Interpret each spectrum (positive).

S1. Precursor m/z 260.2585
242.2467 100% [C15H32NO+ (H2O lost)]
74.0593 50% [C3H8NO+]
260.2563 29% [C15H34NO2+ (precursor)]
125.1281 23%
133.1001 20%
55.0568 18%
83.0903 15%
199.1673 12%
233.1778 11%
57.0698 10% [C4H9+]
84.0425 9%
196.1647 8%
69.0701 6% [C5H9+]
85.1076 5%
Which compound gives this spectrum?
C15H34NO2+; most likely C15H33NO2 as [M+H]+. No structure assigned. It comes off at 22.1 min.

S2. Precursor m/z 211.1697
55.0538 100% [C4H7+]
67.0534 93% [C5H7+]
69.0680 89%
95.0841 73%
83.0851 72% [C6H11+]
81.0695 31% [C6H9+]
135.1131 27%
105.0656 27%
93.0692 22% [C7H9+]
173.1273 20%
97.0978 19%
123.0771 19%
85.0269 15%
131.0876 8%
147.1166 8% [C11H15+ (C2H8O2 lost)]
109.0944 7%
125.0926 6%
92.0625 6%
91.0496 6%
What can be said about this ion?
Composition C13H23O2+; not identified further. It comes off at 22.1 min.

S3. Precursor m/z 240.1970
95.0842 100% [C7H11+]
79.0529 81%
114.0903 61% [C6H12NO+]
57.0701 48% [C4H9+]
99.0758 34%
83.0818 33%
152.1426 32% [C10H18N+ (C4H8O2 lost)]
69.0702 27% [C5H9+]
81.0691 26% [C6H9+]
58.0662 24%
55.0521 22%
111.0747 20%
194.1853 18%
210.1833 13% [C13H24NO+ (CH2O lost)]
98.0979 13%
110.0913 12%
138.0951 12%
110.0586 9%
71.0861 8% [C5H11+]
107.0826 7%
138.1264 7% [C9H16N+]
67.0496 6%
135.1127 6%
123.0820 6%
121.1065 6%
109.0974 6%
124.1087 6%
222.1823 6%
Which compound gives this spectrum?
Composition C14H26NO2+; not identified further. It comes off at 22.5 min.

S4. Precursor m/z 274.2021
76.0391 100% [C2H6NO2+]
83.0823 20%
55.0541 14% [C4H7+]
95.0834 14%
83.0494 12% [C5H7O+]
251.1875 10%
69.0702 9% [C5H9+]
85.0677 9%
97.0987 8%
163.1489 8%
81.0714 6%
71.0849 6% [C5H11+]
109.1011 5% [C8H13+]
67.0546 5% [C5H7+]
79.0533 3%
57.0726 3%
181.1583 2%
Annotation?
C14H28NO4+; most likely C14H27NO4 as [M+H]+. No structure assigned. Likely class: Carboxylic acids and derivatives. It comes off at 22.7 min.

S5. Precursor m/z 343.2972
240.2311 100% [C15H30NO+]
95.0876 18%
183.1720 11%
58.0634 5%
109.0989 5%
81.0694 5% [C6H9+]
85.0952 3%
240.1820 2%
252.2313 2%
Annotation?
Lauramidopropyl betaine, C19H38N2O3, [M+H]+, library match (level 2). SMILES CCCCCCCCCCCC(=O)NCCC[N+](C)(C)CC(=O)[O-] Branching and double-bond position are not determined by this spectrum. Belongs to Organic acids and derivatives / Carboxylic acids and derivatives. It comes off at 23.7 min.

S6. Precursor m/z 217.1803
69.0707 100% [C5H9+]
111.1157 57% [C8H15+]
57.0701 50% [C4H9+]
89.0585 38%
55.0543 32% [C4H7+]
73.0656 23% [C4H9O+]
71.0856 18% [C5H11+]
58.0395 9%
129.1279 6% [C8H17O+ (C4H8O2 lost)]
59.0490 5% [C3H7O+]
68.9949 4%
58.0608 4%
73.0949 3%
135.1176 2%
Identity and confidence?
C12H25O3+; most likely C12H24O3 as [M+H]+. No structure assigned. It comes off at 24.9 min.
Ranked candidates for C12H24O3 [M+H]+: 0.28 CC(C)C(=O)OCC(C)(C)C(O)C(C)C; 0.07 (1-hydroxy-2,2,4-trimethylpentan-3-yl) 2-methylpropanoate, CC(C)C(=O)OC(C(C)C)C(C)(C)CO; 0.03 3-hydroxy-2,4,4-trimethylpentyl 2-methylpropanoate, CC(C)C(=O)OCC(C)C(O)C(C)(C)C; 0.03 CC(C)C(=O)OC(C(C)CO)C(C)(C)C; 0.59 something else

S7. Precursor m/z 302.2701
120.0657 100% [C4H10NO3+]
57.0704 91% [C4H9+]
74.0595 57% [C3H8NO+]
302.2659 44% [C17H36NO3+ (precursor)]
56.0450 42%
65.0377 36% [C5H5+]
102.0559 21%
55.0550 17% [C4H7+]
88.0799 13%
71.0839 12%
73.0614 12%
103.0426 10%
244.2583 9%
284.2680 7%
256.2627 7% [C16H34NO+ (CH2O2 lost)]
240.2381 6%
106.0887 5%
241.2301 5%
110.0696 5%
Annotation?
C17H36NO3+; most likely C17H35NO3 as [M+H]+. No structure assigned. Likely class: Carboxylic acids and derivatives. It comes off at 25.0 min.

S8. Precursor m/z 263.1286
83.0487 100% [C5H7O+]
85.0291 67% [C4H5O2+]
69.0343 55% [C4H5O+]
71.0476 27%
73.0256 26%
61.0277 22% [C2H5O2+]
83.0085 19%
55.0532 18% [C4H7+]
135.0829 16%
129.0539 14% [C6H9O3+]
111.0401 12%
113.0580 10%
131.0829 10%
95.0474 9%
81.0285 8%
203.1074 6% [C13H15O2+ (C2H4O2 lost)]
79.0595 5%
57.0327 5% [C3H5O+]
133.0562 4%
119.0891 4%
Identity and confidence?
Composition C15H19O4+; not identified further. It comes off at 25.6 min.

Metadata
Instrument: 6530A Q-TOF LC/MS
Preparation in this study: Cells washed with PBS, extracted with methanol:acetonitrile:ethyl acetate (1:1:1) by sonication, resuspended in water:acetonitrile 80:20. Nano-LC C18 with Q-TOF 6530 in positive mode, data-dependent MS2.
Run type: pooled QC
Title: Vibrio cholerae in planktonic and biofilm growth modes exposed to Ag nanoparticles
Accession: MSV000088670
